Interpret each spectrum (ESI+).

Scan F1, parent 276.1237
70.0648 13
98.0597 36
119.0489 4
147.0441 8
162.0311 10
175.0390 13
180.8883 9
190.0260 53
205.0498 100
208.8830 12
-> C15H18NO4+; most likely C15H17NO4 as [M+H]+. No structure assigned. Elutes at 534 s.
Peak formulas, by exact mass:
- 205.0498 C11H9O4+ loss of C4H9N
- 190.0260 C10H6O4+•
- 175.0390 C10H7O3+
- 162.0311 C9H6O3+•
- 147.0441 C9H7O2+
- 119.0489 C8H7O+
- 98.0597 C5H8NO+
- 70.0648 C4H8N+
Chance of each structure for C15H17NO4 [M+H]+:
- 0.49 COc1cc2c(cc1C=CC(=O)N1CCCC1)OCO2
- 0.05 COc1cc(C=CC(=O)N2CCCC2)cc2c1OCO2
- 0.46 other

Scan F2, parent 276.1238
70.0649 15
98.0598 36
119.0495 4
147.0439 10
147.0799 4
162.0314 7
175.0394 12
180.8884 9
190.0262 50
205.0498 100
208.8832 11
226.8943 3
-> C15H18NO4+; most likely C15H17NO4 as [M+H]+. No structure assigned. Elutes at 537 s.
Peak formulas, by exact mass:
- 205.0498 C11H9O4+ loss of C4H9N
- 190.0262 C10H6O4+•
- 175.0394 C10H7O3+
- 147.0439 C9H7O2+
- 98.0598 C5H8NO+
- 70.0649 C4H8N+
Chance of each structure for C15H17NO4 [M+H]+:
- 0.49 COc1cc2c(cc1C=CC(=O)N1CCCC1)OCO2
- 0.05 COc1cc(C=CC(=O)N2CCCC2)cc2c1OCO2
- 0.46 other

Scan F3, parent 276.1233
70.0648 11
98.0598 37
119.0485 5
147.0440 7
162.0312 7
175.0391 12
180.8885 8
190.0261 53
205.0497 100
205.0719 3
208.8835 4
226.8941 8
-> C15H18NO4+; most likely C15H17NO4 as [M+H]+. No structure assigned. Elutes at 540 s.
Peak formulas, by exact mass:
- 205.0497 C11H9O4+ loss of C4H9N
- 190.0261 C10H6O4+•
- 175.0391 C10H7O3+
- 147.0440 C9H7O2+
- 119.0485 C8H7O+
- 98.0598 C5H8NO+
- 70.0648 C4H8N+
Chance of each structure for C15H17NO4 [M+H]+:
- 0.49 COc1cc2c(cc1C=CC(=O)N1CCCC1)OCO2
- 0.05 COc1cc(C=CC(=O)N2CCCC2)cc2c1OCO2
- 0.46 other

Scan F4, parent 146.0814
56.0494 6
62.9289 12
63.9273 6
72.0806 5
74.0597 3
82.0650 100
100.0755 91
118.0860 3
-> C6H12NO3+; most likely C6H11NO3 as [M+H]+. No structure assigned. Class: Carboxylic acids and derivatives. Elutes at 548 s.
Peak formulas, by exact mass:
- 100.0755 C5H10NO+ loss of CH2O2
- 82.0650 C5H8N+ loss of CH2O2 + H2O
- 72.0806 C4H10N+ loss of C2H2O3
- 56.0494 C3H6N+ loss of C3H6O3
Chance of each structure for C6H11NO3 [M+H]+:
- 0.37 CN1CC(O)CC1C(=O)O
- 0.07 O=C(O)C1CCC(O)CN1
- 0.04 (4-hydroxy-1-methylpyrrolidin-2-yl) formate, CN1CC(O)CC1OC=O
- 0.52 other

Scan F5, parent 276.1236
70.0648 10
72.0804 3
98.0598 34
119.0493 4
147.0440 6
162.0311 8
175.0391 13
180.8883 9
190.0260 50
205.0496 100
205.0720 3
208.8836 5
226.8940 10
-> C15H18NO4+; most likely C15H17NO4 as [M+H]+. No structure assigned. Elutes at 551 s.
Peak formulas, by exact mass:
- 205.0496 C11H9O4+ loss of C4H9N
- 190.0260 C10H6O4+•
- 175.0391 C10H7O3+
- 147.0440 C9H7O2+
- 119.0493 C8H7O+
- 98.0598 C5H8NO+
- 70.0648 C4H8N+
Chance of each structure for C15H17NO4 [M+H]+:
- 0.49 COc1cc2c(cc1C=CC(=O)N1CCCC1)OCO2
- 0.05 COc1cc(C=CC(=O)N2CCCC2)cc2c1OCO2
- 0.46 other

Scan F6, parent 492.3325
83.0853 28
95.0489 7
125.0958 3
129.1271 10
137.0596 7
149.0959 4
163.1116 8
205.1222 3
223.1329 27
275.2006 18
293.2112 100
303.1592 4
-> Best ion formula, uncertain: C28H46NO6+. Elutes at 554 s.
Peak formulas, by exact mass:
- 303.1592 C18H23O4+
- 293.2112 C18H29O3+
- 275.2006 C18H27O2+
- 223.1329 C13H19O3+
- 163.1116 C11H15O+
- 149.0959 C10H13O+
- 137.0596 C8H9O2+
- 129.1271 C8H17O+
- 95.0489 C6H7O+
- 83.0853 C6H11+

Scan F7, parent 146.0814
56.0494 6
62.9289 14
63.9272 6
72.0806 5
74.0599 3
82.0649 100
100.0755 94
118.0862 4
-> C6H12NO3+; most likely C6H11NO3 as [M+H]+. No structure assigned. Elutes at 560 s.
Peak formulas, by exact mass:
- 118.0862 C5H12NO2+ loss of CO
- 100.0755 C5H10NO+ loss of CH2O2
- 82.0649 C5H8N+ loss of CH2O2 + H2O
- 72.0806 C4H10N+ loss of C2H2O3
- 56.0494 C3H6N+ loss of C3H6O3
Chance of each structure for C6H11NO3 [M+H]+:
- 0.37 CN1CC(O)CC1C(=O)O
- 0.07 O=C(O)C1CCC(O)CN1
- 0.04 (4-hydroxy-1-methylpyrrolidin-2-yl) formate, CN1CC(O)CC1OC=O
- 0.52 other

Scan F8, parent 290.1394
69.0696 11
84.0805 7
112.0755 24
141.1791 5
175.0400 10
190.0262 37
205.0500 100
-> Composition C16H20NO4+; not identified further. Elutes at 562 s.
Peak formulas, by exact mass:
- 205.0500 C11H9O4+ loss of C5H11N
- 190.0262 C10H6O4+•
- 112.0755 C6H10NO+
- 84.0805 C5H10N+
- 69.0696 C5H9+

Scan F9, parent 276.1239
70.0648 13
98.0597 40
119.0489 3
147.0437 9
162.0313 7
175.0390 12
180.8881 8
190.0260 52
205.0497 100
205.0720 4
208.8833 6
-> C15H18NO4+; most likely C15H17NO4 as [M+H]+. No structure assigned. Elutes at 563 s.
Peak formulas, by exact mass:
- 205.0497 C11H9O4+ loss of C4H9N
- 190.0260 C10H6O4+•
- 175.0390 C10H7O3+
- 147.0437 C9H7O2+
- 98.0597 C5H8NO+
- 70.0648 C4H8N+
Chance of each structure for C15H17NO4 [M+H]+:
- 0.49 COc1cc2c(cc1C=CC(=O)N1CCCC1)OCO2
- 0.05 COc1cc(C=CC(=O)N2CCCC2)cc2c1OCO2
- 0.46 other

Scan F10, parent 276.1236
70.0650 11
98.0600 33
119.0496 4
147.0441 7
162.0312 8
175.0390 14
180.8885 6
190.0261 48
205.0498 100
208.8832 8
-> C15H18NO4+; most likely C15H17NO4 as [M+H]+. No structure assigned. Elutes at 571 s.
Peak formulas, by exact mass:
- 205.0498 C11H9O4+ loss of C4H9N
- 190.0261 C10H6O4+•
- 175.0390 C10H7O3+
- 147.0441 C9H7O2+
- 98.0600 C5H8NO+
- 70.0650 C4H8N+
Chance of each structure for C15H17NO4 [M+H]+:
- 0.49 COc1cc2c(cc1C=CC(=O)N1CCCC1)OCO2
- 0.05 COc1cc(C=CC(=O)N2CCCC2)cc2c1OCO2
- 0.46 other

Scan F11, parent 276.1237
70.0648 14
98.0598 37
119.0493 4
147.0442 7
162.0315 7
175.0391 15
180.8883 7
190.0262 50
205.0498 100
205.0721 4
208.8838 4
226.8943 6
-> C15H18NO4+; most likely C15H17NO4 as [M+H]+. No structure assigned. Elutes at 575 s.
Peak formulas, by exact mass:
- 205.0498 C11H9O4+ loss of C4H9N
- 190.0262 C10H6O4+•
- 175.0391 C10H7O3+
- 147.0442 C9H7O2+
- 98.0598 C5H8NO+
- 70.0648 C4H8N+
Chance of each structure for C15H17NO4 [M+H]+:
- 0.49 COc1cc2c(cc1C=CC(=O)N1CCCC1)OCO2
- 0.05 COc1cc(C=CC(=O)N2CCCC2)cc2c1OCO2
- 0.46 other

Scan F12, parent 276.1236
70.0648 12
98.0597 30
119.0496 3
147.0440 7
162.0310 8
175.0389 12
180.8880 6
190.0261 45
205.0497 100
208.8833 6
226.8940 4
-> C15H18NO4+; most likely C15H17NO4 as [M+H]+. No structure assigned. Elutes at 583 s.
Peak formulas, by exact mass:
- 205.0497 C11H9O4+ loss of C4H9N
- 190.0261 C10H6O4+•
- 175.0389 C10H7O3+
- 147.0440 C9H7O2+
- 98.0597 C5H8NO+
- 70.0648 C4H8N+
Chance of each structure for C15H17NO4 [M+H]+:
- 0.49 COc1cc2c(cc1C=CC(=O)N1CCCC1)OCO2
- 0.05 COc1cc(C=CC(=O)N2CCCC2)cc2c1OCO2
- 0.46 other

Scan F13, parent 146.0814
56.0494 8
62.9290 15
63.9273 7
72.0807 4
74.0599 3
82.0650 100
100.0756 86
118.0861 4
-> C6H12NO3+; most likely C6H11NO3 as [M+H]+. No structure assigned. Elutes at 585 s.
Peak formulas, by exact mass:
- 118.0861 C5H12NO2+ loss of CO
- 100.0756 C5H10NO+ loss of CH2O2
- 82.0650 C5H8N+ loss of CH2O2 + H2O
- 56.0494 C3H6N+ loss of C3H6O3
Chance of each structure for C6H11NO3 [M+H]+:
- 0.37 CN1CC(O)CC1C(=O)O
- 0.07 O=C(O)C1CCC(O)CN1
- 0.04 (4-hydroxy-1-methylpyrrolidin-2-yl) formate, CN1CC(O)CC1OC=O
- 0.52 other

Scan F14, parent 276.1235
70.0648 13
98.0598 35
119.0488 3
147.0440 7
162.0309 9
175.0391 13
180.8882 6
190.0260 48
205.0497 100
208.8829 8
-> C15H18NO4+; most likely C15H17NO4 as [M+H]+. No structure assigned. Elutes at 586 s.
Peak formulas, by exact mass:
- 205.0497 C11H9O4+ loss of C4H9N
- 190.0260 C10H6O4+•
- 175.0391 C10H7O3+
- 147.0440 C9H7O2+
- 98.0598 C5H8NO+
- 70.0648 C4H8N+
Chance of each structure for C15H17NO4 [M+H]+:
- 0.49 COc1cc2c(cc1C=CC(=O)N1CCCC1)OCO2
- 0.05 COc1cc(C=CC(=O)N2CCCC2)cc2c1OCO2
- 0.46 other

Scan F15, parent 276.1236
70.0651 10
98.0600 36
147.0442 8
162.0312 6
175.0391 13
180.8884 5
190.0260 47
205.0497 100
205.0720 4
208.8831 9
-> C15H18NO4+; most likely C15H17NO4 as [M+H]+. No structure assigned. Elutes at 591 s.
Peak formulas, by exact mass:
- 205.0497 C11H9O4+ loss of C4H9N
- 190.0260 C10H6O4+•
- 175.0391 C10H7O3+
- 147.0442 C9H7O2+
- 98.0600 C5H8NO+
- 70.0651 C4H8N+
Chance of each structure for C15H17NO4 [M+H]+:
- 0.49 COc1cc2c(cc1C=CC(=O)N1CCCC1)OCO2
- 0.05 COc1cc(C=CC(=O)N2CCCC2)cc2c1OCO2
- 0.46 other

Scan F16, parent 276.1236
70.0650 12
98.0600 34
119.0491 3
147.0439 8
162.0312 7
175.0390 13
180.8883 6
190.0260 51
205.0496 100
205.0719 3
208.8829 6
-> C15H18NO4+; most likely C15H17NO4 as [M+H]+. No structure assigned. Elutes at 610 s.
Peak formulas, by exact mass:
- 205.0496 C11H9O4+ loss of C4H9N
- 190.0260 C10H6O4+•
- 175.0390 C10H7O3+
- 147.0439 C9H7O2+
- 98.0600 C5H8NO+
- 70.0650 C4H8N+
Chance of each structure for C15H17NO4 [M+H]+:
- 0.49 COc1cc2c(cc1C=CC(=O)N1CCCC1)OCO2
- 0.05 COc1cc(C=CC(=O)N2CCCC2)cc2c1OCO2
- 0.46 other

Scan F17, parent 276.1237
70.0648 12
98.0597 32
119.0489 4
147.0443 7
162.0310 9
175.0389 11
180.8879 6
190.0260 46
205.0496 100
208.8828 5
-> C15H18NO4+; most likely C15H17NO4 as [M+H]+. No structure assigned. Elutes at 613 s.
Peak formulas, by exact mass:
- 205.0496 C11H9O4+ loss of C4H9N
- 190.0260 C10H6O4+•
- 175.0389 C10H7O3+
- 147.0443 C9H7O2+
- 119.0489 C8H7O+
- 98.0597 C5H8NO+
- 70.0648 C4H8N+
Chance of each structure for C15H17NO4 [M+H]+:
- 0.49 COc1cc2c(cc1C=CC(=O)N1CCCC1)OCO2
- 0.05 COc1cc(C=CC(=O)N2CCCC2)cc2c1OCO2
- 0.46 other

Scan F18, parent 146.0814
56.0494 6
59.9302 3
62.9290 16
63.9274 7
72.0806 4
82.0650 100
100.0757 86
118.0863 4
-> C6H12NO3+; most likely C6H11NO3 as [M+H]+. No structure assigned. Elutes at 615 s.
Peak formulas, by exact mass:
- 100.0757 C5H10NO+ loss of CH2O2
- 82.0650 C5H8N+ loss of CH2O2 + H2O
- 56.0494 C3H6N+ loss of C3H6O3
Chance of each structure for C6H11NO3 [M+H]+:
- 0.37 CN1CC(O)CC1C(=O)O
- 0.07 O=C(O)C1CCC(O)CN1
- 0.04 (4-hydroxy-1-methylpyrrolidin-2-yl) formate, CN1CC(O)CC1OC=O
- 0.52 other

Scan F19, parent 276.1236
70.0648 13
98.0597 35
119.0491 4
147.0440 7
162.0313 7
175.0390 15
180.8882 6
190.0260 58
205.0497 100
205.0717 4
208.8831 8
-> C15H18NO4+; most likely C15H17NO4 as [M+H]+. No structure assigned. Elutes at 617 s.
Peak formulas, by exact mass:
- 205.0497 C11H9O4+ loss of C4H9N
- 190.0260 C10H6O4+•
- 175.0390 C10H7O3+
- 147.0440 C9H7O2+
- 119.0491 C8H7O+
- 98.0597 C5H8NO+
- 70.0648 C4H8N+
Chance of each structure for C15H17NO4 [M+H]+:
- 0.49 COc1cc2c(cc1C=CC(=O)N1CCCC1)OCO2
- 0.05 COc1cc(C=CC(=O)N2CCCC2)cc2c1OCO2
- 0.46 other

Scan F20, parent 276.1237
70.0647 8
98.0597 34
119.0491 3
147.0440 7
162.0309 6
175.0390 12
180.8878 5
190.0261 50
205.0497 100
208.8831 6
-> C15H18NO4+; most likely C15H17NO4 as [M+H]+. No structure assigned. Elutes at 622 s.
Peak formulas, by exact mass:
- 205.0497 C11H9O4+ loss of C4H9N
- 190.0261 C10H6O4+•
- 175.0390 C10H7O3+
- 147.0440 C9H7O2+
- 98.0597 C5H8NO+
- 70.0647 C4H8N+
Chance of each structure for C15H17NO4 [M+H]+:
- 0.49 COc1cc2c(cc1C=CC(=O)N1CCCC1)OCO2
- 0.05 COc1cc(C=CC(=O)N2CCCC2)cc2c1OCO2
- 0.46 other

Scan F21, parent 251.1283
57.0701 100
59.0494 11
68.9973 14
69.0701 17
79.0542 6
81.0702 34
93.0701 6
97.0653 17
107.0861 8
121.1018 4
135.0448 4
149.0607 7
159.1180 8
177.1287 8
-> C14H19O4+; most likely C14H18O4 as [M+H]+. No structure assigned. Elutes at 622 s.
Peak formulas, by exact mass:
- 135.0448 C8H7O2+
- 107.0861 C8H11+
- 97.0653 C6H9O+
- 93.0701 C7H9+
- 81.0702 C6H9+
- 79.0542 C6H7+
- 69.0701 C5H9+
- 68.9973 C3HO2+
- 59.0494 C3H7O+
- 57.0701 C4H9+
Chance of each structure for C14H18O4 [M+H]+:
- 0.10 3,6-ditert-butylfuro[3,2-b]furan-2,5-dione, CC(C)(C)C1=C2OC(=O)C(C(C)(C)C)=C2OC1=O
- 0.07 1,4-ditert-butylfuro[3,4-c]furan-3,6-dione, CC(C)(C)C1=C2C(=O)OC(C(C)(C)C)=C2C(=O)O1
- 0.06 C=CC1(C)COC(=O)C12OC(C(C)CC)=CC2=O
- 0.77 other

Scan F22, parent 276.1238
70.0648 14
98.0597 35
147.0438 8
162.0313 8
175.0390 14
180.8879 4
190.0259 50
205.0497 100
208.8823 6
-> C15H18NO4+; most likely C15H17NO4 as [M+H]+. No structure assigned. Elutes at 624 s.
Peak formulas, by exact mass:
- 205.0497 C11H9O4+ loss of C4H9N
- 190.0259 C10H6O4+•
- 175.0390 C10H7O3+
- 147.0438 C9H7O2+
- 98.0597 C5H8NO+
- 70.0648 C4H8N+
Chance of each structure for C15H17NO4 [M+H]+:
- 0.49 COc1cc2c(cc1C=CC(=O)N1CCCC1)OCO2
- 0.05 COc1cc(C=CC(=O)N2CCCC2)cc2c1OCO2
- 0.46 other

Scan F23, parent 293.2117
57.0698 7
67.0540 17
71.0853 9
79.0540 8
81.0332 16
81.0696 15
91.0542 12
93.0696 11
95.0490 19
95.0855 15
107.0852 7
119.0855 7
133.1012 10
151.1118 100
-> Composition C18H29O3+; not identified further. Elutes at 628 s.
Peak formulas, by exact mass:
- 151.1118 C10H15O+
- 133.1012 C10H13+
- 119.0855 C9H11+
- 107.0852 C8H11+
- 95.0855 C7H11+
- 95.0490 C6H7O+
- 93.0696 C7H9+
- 91.0542 C7H7+
- 81.0696 C6H9+
- 81.0332 C5H5O+
- 79.0540 C6H7+
- 71.0853 C5H11+
- 67.0540 C5H7+
- 57.0698 C4H9+

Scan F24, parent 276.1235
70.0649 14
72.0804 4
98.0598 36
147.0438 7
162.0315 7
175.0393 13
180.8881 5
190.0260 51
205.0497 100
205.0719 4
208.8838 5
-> C15H18NO4+; most likely C15H17NO4 as [M+H]+. No structure assigned. Elutes at 629 s.
Peak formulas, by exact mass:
- 205.0497 C11H9O4+ loss of C4H9N
- 190.0260 C10H6O4+•
- 175.0393 C10H7O3+
- 147.0438 C9H7O2+
- 98.0598 C5H8NO+
- 72.0804 C4H10N+
- 70.0649 C4H8N+
Chance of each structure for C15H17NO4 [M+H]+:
- 0.49 COc1cc2c(cc1C=CC(=O)N1CCCC1)OCO2
- 0.05 COc1cc(C=CC(=O)N2CCCC2)cc2c1OCO2
- 0.46 other

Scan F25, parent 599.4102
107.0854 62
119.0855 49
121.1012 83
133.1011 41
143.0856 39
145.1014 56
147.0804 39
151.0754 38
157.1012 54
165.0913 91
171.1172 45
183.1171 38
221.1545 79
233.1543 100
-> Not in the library, but it fragments like Antheraxanthin (CC(C=CC=C(C)C=CC1=C(C)CC(O)CC1(C)C)=CC=CC=C(C)C=CC=C(C)C=CC12OC1(C)CC(O)CC2(C)C) offset by +13.9793 = +O -H2. So [M+H]+ of C40H54O4. The scaffold is a hypothesis. Elutes at 630 s.
Peak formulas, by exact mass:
- 183.1171 C14H15+
- 171.1172 C13H15+
- 165.0913 C10H13O2+
- 157.1012 C12H13+
- 147.0804 C10H11O+
- 145.1014 C11H13+
- 143.0856 C11H11+
- 133.1011 C10H13+
- 121.1012 C9H13+
- 119.0855 C9H11+
- 107.0854 C8H11+

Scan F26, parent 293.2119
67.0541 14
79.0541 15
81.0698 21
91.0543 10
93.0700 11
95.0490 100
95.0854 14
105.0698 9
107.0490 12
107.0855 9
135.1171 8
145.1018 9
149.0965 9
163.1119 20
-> Composition C18H29O3+; not identified further. Elutes at 634 s.
Peak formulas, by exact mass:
- 163.1119 C11H15O+
- 149.0965 C10H13O+
- 145.1018 C11H13+
- 135.1171 C10H15+
- 107.0855 C8H11+
- 107.0490 C7H7O+
- 105.0698 C8H9+
- 95.0854 C7H11+
- 95.0490 C6H7O+
- 93.0700 C7H9+
- 91.0543 C7H7+
- 81.0698 C6H9+
- 79.0541 C6H7+
- 67.0541 C5H7+

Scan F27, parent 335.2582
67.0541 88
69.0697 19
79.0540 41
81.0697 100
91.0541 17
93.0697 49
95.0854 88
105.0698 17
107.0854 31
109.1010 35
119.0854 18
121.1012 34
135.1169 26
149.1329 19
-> Composition C21H35O3+; not identified further. Elutes at 636 s.
Peak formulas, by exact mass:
- 149.1329 C11H17+
- 135.1169 C10H15+
- 121.1012 C9H13+
- 119.0854 C9H11+
- 109.1010 C8H13+
- 107.0854 C8H11+
- 105.0698 C8H9+
- 95.0854 C7H11+
- 93.0697 C7H9+
- 91.0541 C7H7+
- 81.0697 C6H9+
- 79.0540 C6H7+
- 69.0697 C5H9+
- 67.0541 C5H7+

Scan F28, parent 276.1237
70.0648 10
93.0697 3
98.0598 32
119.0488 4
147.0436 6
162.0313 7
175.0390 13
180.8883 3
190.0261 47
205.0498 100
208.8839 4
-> C15H18NO4+; most likely C15H17NO4 as [M+H]+. No structure assigned. Elutes at 642 s.
Peak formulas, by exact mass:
- 205.0498 C11H9O4+ loss of C4H9N
- 190.0261 C10H6O4+•
- 175.0390 C10H7O3+
- 147.0436 C9H7O2+
- 98.0598 C5H8NO+
- 70.0648 C4H8N+
Chance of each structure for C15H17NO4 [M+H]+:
- 0.49 COc1cc2c(cc1C=CC(=O)N1CCCC1)OCO2
- 0.05 COc1cc(C=CC(=O)N2CCCC2)cc2c1OCO2
- 0.46 other

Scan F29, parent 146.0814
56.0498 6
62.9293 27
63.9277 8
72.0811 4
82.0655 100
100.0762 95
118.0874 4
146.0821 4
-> C6H12NO3+; most likely C6H11NO3 as [M+H]+. No structure assigned. Class: Carboxylic acids and derivatives. Elutes at 643 s.
Peak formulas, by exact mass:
- 146.0821 C6H12NO3+ precursor
- 100.0762 C5H10NO+ loss of CH2O2
- 82.0655 C5H8N+ loss of CH2O2 + H2O
- 56.0498 C3H6N+ loss of C3H6O3
Chance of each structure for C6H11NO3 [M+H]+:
- 0.37 CN1CC(O)CC1C(=O)O
- 0.07 O=C(O)C1CCC(O)CN1
- 0.04 (4-hydroxy-1-methylpyrrolidin-2-yl) formate, CN1CC(O)CC1OC=O
- 0.52 other

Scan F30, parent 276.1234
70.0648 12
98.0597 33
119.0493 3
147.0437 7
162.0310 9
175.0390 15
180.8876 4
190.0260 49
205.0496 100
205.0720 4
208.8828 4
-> C15H18NO4+; most likely C15H17NO4 as [M+H]+. No structure assigned. Elutes at 645 s.
Peak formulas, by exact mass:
- 205.0496 C11H9O4+ loss of C4H9N
- 190.0260 C10H6O4+•
- 175.0390 C10H7O3+
- 147.0437 C9H7O2+
- 98.0597 C5H8NO+
- 70.0648 C4H8N+
Chance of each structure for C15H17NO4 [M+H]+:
- 0.49 COc1cc2c(cc1C=CC(=O)N1CCCC1)OCO2
- 0.05 COc1cc(C=CC(=O)N2CCCC2)cc2c1OCO2
- 0.46 other

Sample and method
Sample origin: Piper
Acquired on: Orbitrap ID-X
Preparation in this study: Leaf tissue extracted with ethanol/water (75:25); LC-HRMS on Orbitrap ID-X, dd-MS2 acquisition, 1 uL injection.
Extract: ethanol/water 75:25
Material: leaf
Method: LC-HRMS Orbitrap ID-X, dd-MS2, 1 uL injection
Title: Piper Plants LC-HRMS Screening
Accession: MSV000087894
